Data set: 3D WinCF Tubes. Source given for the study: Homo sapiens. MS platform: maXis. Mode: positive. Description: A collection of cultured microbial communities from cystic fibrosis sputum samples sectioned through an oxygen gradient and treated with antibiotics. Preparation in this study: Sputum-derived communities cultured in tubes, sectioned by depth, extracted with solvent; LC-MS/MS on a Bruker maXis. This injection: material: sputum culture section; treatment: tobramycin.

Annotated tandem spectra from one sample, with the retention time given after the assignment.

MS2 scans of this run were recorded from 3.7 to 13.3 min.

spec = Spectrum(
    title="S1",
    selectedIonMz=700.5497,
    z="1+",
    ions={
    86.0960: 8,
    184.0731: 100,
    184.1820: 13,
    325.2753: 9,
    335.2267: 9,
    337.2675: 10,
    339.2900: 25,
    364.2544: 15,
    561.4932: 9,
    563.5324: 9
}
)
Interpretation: Ion C37H72F2N7OS+; neutral C37H71F2N7OS, RDBE 5; structure open. tR 9.2 min.
Fragment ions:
- 86.0960 C5H12N+

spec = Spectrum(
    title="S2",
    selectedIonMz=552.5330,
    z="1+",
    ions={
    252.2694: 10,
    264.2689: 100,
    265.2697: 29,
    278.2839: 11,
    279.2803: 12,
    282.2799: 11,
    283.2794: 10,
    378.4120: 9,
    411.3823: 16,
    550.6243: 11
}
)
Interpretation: Cer 18:1;O2/17:0, C35H69NO3, [M+H]+; ceramide by its class-specific fragments. tR 9.2 min.
Fragment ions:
- 411.3823 C26H51O3+
- 282.2799 C18H36NO+
- 278.2839 C19H36N+
- 264.2689 C18H34N+
- 252.2694 C17H34N+

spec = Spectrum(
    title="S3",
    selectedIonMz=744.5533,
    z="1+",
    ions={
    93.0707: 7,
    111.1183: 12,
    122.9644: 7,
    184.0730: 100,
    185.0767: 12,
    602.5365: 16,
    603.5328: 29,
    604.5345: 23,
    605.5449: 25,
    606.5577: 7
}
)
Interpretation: Composition C41H79NO8P+; not identified further. Class: Glycerophospholipids. (p = 0.94). tR 8.0 min.
Fragment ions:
- 603.5328 C39H71O4+
- 93.0707 C7H9+

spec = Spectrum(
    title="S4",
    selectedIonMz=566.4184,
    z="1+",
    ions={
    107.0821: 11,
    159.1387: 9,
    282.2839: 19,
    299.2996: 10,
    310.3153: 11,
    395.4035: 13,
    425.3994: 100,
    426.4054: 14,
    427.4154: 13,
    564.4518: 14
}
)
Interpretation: Fragments are those of a lysophosphatidylethanolamine. Mass fits LPE 24:0, C29H60NO7P, as [M+H]+. Branching and the place of the chain on the backbone are not determined. tR 10.0 min.
Fragment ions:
- 427.4154 C27H55O3+
- 425.3994 C27H53O3+
- 159.1387 C9H19O2+

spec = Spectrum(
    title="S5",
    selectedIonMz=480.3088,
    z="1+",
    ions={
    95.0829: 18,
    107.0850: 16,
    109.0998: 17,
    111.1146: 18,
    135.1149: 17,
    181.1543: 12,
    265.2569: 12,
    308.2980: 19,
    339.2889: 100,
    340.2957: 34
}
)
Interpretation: Level 3: LPE 18:1 | C23H46NO7P | [M+H]+. tR 6.8 min.
Fragment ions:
- 339.2889 C21H39O3+
- 109.0998 C8H13+
- 107.0850 C8H11+

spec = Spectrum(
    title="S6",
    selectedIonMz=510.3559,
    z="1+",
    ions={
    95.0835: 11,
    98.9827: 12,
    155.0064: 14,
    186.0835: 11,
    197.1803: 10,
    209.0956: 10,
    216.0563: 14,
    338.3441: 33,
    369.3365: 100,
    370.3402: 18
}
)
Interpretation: lysophosphatidylethanolamine; LPE 20:0; C25H52NO7P; [M+H]+. tR 8.1 min.
Fragment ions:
- 369.3365 C23H45O3+
- 209.0956 C15H13O+
- 98.9827 H4O4P+

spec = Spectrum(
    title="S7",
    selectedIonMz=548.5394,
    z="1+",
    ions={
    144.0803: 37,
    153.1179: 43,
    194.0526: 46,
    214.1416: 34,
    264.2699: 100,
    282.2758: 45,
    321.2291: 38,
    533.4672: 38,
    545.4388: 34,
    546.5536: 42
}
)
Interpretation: [M+H-H2O]+ of Cer 18:1;O2/18:0, C36H71NO3 (rule-based lipid annotation). tR 11.0 min.
Fragment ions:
- 282.2758 C18H36NO+
- 264.2699 C18H34N+

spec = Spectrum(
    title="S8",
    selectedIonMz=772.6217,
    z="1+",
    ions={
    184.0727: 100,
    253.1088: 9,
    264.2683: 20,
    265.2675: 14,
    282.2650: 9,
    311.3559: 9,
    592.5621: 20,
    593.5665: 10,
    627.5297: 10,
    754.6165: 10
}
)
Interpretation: [M+H]+ of PC O-36:2, C44H86NO7P (rule-based lipid annotation). tR 7.7 min.
Fragment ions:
- 592.5621 C38H74NO3+
- 264.2683 C18H34N+
